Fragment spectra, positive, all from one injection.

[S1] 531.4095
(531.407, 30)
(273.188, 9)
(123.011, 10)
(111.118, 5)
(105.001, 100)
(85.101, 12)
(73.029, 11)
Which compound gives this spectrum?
The ion is C30H59O5S+. Likely class: Carboxylic acids and derivatives. Confidence 1.00. Retention 1177 s.
Fragment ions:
73.029 = C3H5O2+
85.101 = C6H13+
105.001 = C3H5O2S+
111.118 = C8H15+
123.011 = C3H7O3S+
531.407 = precursor

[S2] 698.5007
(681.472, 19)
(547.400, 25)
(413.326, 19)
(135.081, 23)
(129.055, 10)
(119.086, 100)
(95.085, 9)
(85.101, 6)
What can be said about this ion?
Best ion formula, uncertain: C42H68NO7+. Confidence 0.64. Retention 1192 s.
Fragment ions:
85.101 = C6H13+
95.085 = C7H11+
119.086 = C9H11+
129.055 = C6H9O3+
135.081 = C9H11O+
413.326 = C24H45O5+
547.400 = C33H55O6+

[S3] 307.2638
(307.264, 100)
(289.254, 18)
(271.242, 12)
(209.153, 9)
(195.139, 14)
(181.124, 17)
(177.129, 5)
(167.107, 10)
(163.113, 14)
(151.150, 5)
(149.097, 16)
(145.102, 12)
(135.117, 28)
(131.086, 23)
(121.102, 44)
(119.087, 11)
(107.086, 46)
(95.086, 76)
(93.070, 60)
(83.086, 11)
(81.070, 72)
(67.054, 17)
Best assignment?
[M+H]+ of C20H34O2. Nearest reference: FA 20:3; the fit is partial. (fatty acid). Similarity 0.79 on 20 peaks. Retention 951 s.
Fragment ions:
67.054 = C5H7+
81.070 = C6H9+
83.086 = C6H11+
93.070 = C7H9+
95.086 = C7H11+
107.086 = C8H11+
119.087 = C9H11+
121.102 = C9H13+
131.086 = C10H11+
135.117 = C10H15+
145.102 = C11H13+
149.097 = C10H13O+
151.150 = C11H19+
163.113 = C11H15O+
167.107 = C10H15O2+
177.129 = C12H17O+
195.139 = C12H19O2+
271.242 = C20H31+ (2 H2O lost)
289.254 = C20H33O+ (H2O lost)
307.264 = precursor

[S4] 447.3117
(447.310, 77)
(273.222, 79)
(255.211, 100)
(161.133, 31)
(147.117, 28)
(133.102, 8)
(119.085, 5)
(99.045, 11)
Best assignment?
The ion is C27H43O5+. Likely class: Steroids and steroid derivatives. Confidence 1.00. Retention 731 s.
Fragment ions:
99.045 = C5H7O2+
119.085 = C9H11+
133.102 = C10H13+
147.117 = C11H15+
161.133 = C12H17+
255.211 = C19H27+
273.222 = C19H29O+
447.310 = precursor

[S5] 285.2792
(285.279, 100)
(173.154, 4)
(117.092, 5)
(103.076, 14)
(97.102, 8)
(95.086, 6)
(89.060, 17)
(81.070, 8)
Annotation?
C18H37O2+; most likely C18H36O2 as [M+H]+. No structure assigned. Likely class: Fatty Acyls. Confidence 0.96. Retention 1036 s.
Fragment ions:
81.070 = C6H9+
95.086 = C7H11+
97.102 = C7H13+
103.076 = C5H11O2+
117.092 = C6H13O2+
173.154 = C10H21O2+
285.279 = precursor
Candidates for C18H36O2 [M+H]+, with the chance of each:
stearic acid, CCCCCCCCCCCCCCCCCC(=O)O (0.30)
ethyl hexadecanoate, CCCCCCCCCCCCCCCC(=O)OCC (0.08)
Butyl myristate, CCCCCCCCCCCCCC(=O)OCCCC (0.03)
something else (0.59)

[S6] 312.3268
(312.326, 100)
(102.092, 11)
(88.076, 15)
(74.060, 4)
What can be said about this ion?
C20H42NO+; most likely C20H41NO as [M+H]+. No structure assigned. Confidence 1.00. Retention 1057 s.
Fragment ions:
74.060 = C3H8NO+
88.076 = C4H10NO+
102.092 = C5H12NO+
312.326 = precursor
Candidates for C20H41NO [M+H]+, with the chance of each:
Icosanamide, CCCCCCCCCCCCCCCCCCCC(N)=O (0.46)
something else (0.54)

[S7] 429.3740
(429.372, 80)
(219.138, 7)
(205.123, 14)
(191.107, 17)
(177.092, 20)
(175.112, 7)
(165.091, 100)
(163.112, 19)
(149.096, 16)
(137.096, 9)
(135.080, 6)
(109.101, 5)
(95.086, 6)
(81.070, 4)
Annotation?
The ion is C29H49O2+. Likely class: Prenol lipids. Confidence 0.98. Retention 1163 s.
Fragment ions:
81.070 = C6H9+
95.086 = C7H11+
109.101 = C8H13+
135.080 = C9H11O+
137.096 = C9H13O+
149.096 = C10H13O+
163.112 = C11H15O+
165.091 = C10H13O2+
175.112 = C12H15O+
177.092 = C11H13O2+
191.107 = C12H15O2+
205.123 = C13H17O2+
219.138 = C14H19O2+
429.372 = precursor

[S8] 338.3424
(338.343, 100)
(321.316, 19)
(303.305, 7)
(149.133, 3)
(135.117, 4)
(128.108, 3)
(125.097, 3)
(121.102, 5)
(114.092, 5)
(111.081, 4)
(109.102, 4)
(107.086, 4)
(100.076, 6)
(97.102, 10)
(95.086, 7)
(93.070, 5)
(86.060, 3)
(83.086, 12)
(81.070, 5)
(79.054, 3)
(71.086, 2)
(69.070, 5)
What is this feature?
The ion is C22H44NO+. Likely class: Fatty Acyls. Confidence 1.00. Retention 1062 s.
Fragment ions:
69.070 = C5H9+
71.086 = C5H11+
79.054 = C6H7+
81.070 = C6H9+
83.086 = C6H11+
86.060 = C4H8NO+
93.070 = C7H9+
95.086 = C7H11+
97.102 = C7H13+
100.076 = C5H10NO+
107.086 = C8H11+
109.102 = C8H13+
111.081 = C7H11O+
114.092 = C6H12NO+
121.102 = C9H13+
125.097 = C8H13O+
128.108 = C7H14NO+
135.117 = C10H15+
149.133 = C11H17+
303.305 = C22H39+ (H2O + NH3 lost)
321.316 = C22H41O+ (NH3 lost)
338.343 = precursor

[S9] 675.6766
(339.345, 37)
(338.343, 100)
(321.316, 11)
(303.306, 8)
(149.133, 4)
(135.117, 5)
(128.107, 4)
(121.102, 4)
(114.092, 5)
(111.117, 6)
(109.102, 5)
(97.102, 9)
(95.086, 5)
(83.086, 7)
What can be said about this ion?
The ion is C44H87N2O2+. Likely class: Fatty Acyls. Confidence 0.99. Retention 1063 s.
Fragment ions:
83.086 = C6H11+
95.086 = C7H11+
97.102 = C7H13+
109.102 = C8H13+
111.117 = C8H15+
114.092 = C6H12NO+
121.102 = C9H13+
128.107 = C7H14NO+
135.117 = C10H15+
149.133 = C11H17+
303.306 = C22H39+
321.316 = C22H41O+
338.343 = C22H44NO+

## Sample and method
Source: Mus musculus
Acquired on: impact II
Preparation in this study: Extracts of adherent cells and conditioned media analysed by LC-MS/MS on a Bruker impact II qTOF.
Sample metadata: dose: MOI 200; treatment: exposed to B. thailandensis; time: 3 h post exposure; strain: RAW264.7; material: conditioned medium
Data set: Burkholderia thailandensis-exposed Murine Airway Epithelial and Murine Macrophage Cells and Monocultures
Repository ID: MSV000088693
